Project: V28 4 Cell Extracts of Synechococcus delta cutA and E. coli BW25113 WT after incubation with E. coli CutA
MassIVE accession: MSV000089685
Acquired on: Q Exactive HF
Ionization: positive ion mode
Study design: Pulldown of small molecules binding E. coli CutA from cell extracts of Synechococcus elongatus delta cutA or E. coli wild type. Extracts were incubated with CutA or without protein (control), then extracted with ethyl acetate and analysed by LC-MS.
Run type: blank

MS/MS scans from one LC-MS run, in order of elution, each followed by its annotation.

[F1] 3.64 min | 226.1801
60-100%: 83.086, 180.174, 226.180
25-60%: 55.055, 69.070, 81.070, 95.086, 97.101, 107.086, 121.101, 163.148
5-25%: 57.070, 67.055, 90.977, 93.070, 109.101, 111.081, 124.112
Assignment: Composition C13H24NO2+; not identified further.
Peak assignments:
- 226.180 C13H24NO2+ (precursor)
- 180.174 C12H22N+ (loss of CH2O2)
- 163.148 C12H19+ (loss of CH5NO2)
- 124.112 C8H14N+
- 121.101 C9H13+
- 111.081 C7H11O+
- 109.101 C8H13+
- 107.086 C8H11+
- 97.101 C7H13+
- 95.086 C7H11+
- 93.070 C7H9+
- 83.086 C6H11+
- 81.070 C6H9+
- 69.070 C5H9+
- 67.055 C5H7+
- 57.070 C4H9+
- 55.055 C4H7+
Ranked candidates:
- 13-amino-13-oxotridecanoic acid, NC(=O)CCCCCCCCCCCC(=O)O as [M+H-H2O]+ (in silico), p=9%
- azacyclotetradecane-2,14-dione, O=C1CCCCCCCCCCCC(=O)N1 as [M+H]+, p=3%
- 12-(methylamino)-12-oxododecanoic acid, CNC(=O)CCCCCCCCCCC(=O)O as [M+H-H2O]+, p=3%
- something else, p=85%

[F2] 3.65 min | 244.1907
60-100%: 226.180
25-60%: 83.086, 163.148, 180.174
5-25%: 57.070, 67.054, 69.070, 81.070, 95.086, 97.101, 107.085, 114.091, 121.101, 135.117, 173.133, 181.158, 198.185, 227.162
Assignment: Likely formula C13H25NO3 ([M+H]+, ion C13H26NO3+).
Peak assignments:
- 226.180 C13H24NO2+ (loss of H2O)
- 198.185 C12H24NO+ (loss of CH2O2)
- 180.174 C12H22N+ (loss of CH2O2 + H2O)
- 173.133 C13H17+ (loss of H9NO3)
- 163.148 C12H19+ (loss of CH7NO3)
- 135.117 C10H15+
- 121.101 C9H13+
- 114.091 C6H12NO+
- 107.085 C8H11+
- 97.101 C7H13+
- 95.086 C7H11+
- 83.086 C6H11+
- 81.070 C6H9+
- 69.070 C5H9+
- 67.054 C5H7+
- 57.070 C4H9+
Ranked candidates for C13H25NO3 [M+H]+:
- 13-amino-13-oxotridecanoic acid, NC(=O)CCCCCCCCCCCC(=O)O (in silico), p=21%
- something else, p=79%

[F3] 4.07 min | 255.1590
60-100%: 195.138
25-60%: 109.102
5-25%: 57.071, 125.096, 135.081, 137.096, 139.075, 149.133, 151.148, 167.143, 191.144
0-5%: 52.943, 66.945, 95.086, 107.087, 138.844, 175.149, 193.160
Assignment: Likely formula C14H22O4 ([M+H]+, ion C14H23O4+).
Peak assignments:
- 195.138 C12H19O2+ (loss of C2H4O2)
- 193.160 C13H21O+ (loss of CH2O3)
- 191.144 C13H19O+ (loss of CH2O2 + H2O)
- 175.149 C13H19+ (loss of CH4O4)
- 167.143 C11H19O+ (loss of C3H4O3)
- 151.148 C11H19+
- 149.133 C11H17+
- 139.075 C8H11O2+
- 137.096 C9H13O+
- 135.081 C9H11O+
- 125.096 C8H13O+
- 109.102 C8H13+
- 107.087 C8H11+
- 95.086 C7H11+
- 57.071 C4H9+

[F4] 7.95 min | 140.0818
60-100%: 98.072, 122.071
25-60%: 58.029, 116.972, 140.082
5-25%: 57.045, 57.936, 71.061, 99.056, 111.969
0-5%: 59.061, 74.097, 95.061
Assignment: Likely formula C6H9N3O ([M+H]+, ion C6H10N3O+).
Peak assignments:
- 140.082 C6H10N3O+ (precursor)
- 122.071 C6H8N3+ (loss of H2O)
- 99.056 C4H7N2O+ (loss of C2H3N)
- 98.072 C4H8N3+ (loss of C2H2O)
- 95.061 C5H7N2+ (loss of CH3NO)
- 71.061 C3H7N2+ (loss of C3H3NO)
- 58.029 C2H4NO+ (loss of C4H6N2)
- 57.045 C2H5N2+ (loss of C4H5NO)

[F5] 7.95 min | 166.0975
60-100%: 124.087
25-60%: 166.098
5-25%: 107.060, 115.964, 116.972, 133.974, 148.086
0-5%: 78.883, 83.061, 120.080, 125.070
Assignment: Likely formula C8H11N3O ([M+H]+, ion C8H12N3O+).
Peak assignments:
- 166.098 C8H12N3O+ (precursor)
- 148.086 C8H10N3+ (loss of H2O)
- 125.070 C6H9N2O+ (loss of C2H3N)
- 124.087 C6H10N3+ (loss of C2H2O)
- 107.060 C6H7N2+ (loss of C2H5NO)
- 83.061 C4H7N2+ (loss of C4H5NO)

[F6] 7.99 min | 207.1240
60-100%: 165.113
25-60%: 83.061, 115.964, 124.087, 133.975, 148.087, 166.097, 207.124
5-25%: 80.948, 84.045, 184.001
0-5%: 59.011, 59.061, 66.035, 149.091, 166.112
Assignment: Composition C10H15N4O+; not identified further.
Peak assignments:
- 207.124 C10H15N4O+ (precursor)
- 166.097 C8H12N3O+ (loss of C2H3N)
- 165.113 C8H13N4+ (loss of C2H2O)
- 148.087 C8H10N3+ (loss of C2H5NO)
- 124.087 C6H10N3+ (loss of C4H5NO)
- 84.045 C4H6NO+
- 83.061 C4H7N2+
- 59.061 C2H7N2+

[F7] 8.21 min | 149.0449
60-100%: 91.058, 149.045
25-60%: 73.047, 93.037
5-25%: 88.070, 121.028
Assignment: Unknown.

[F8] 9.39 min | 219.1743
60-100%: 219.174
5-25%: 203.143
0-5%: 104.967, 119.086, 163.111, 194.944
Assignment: Composition C15H23O+; not identified further.
Peak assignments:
- 219.174 C15H23O+ (precursor)
- 203.143 C14H19O+ (loss of CH4)
- 163.111 C11H15O+ (loss of C4H8)
- 119.086 C9H11+
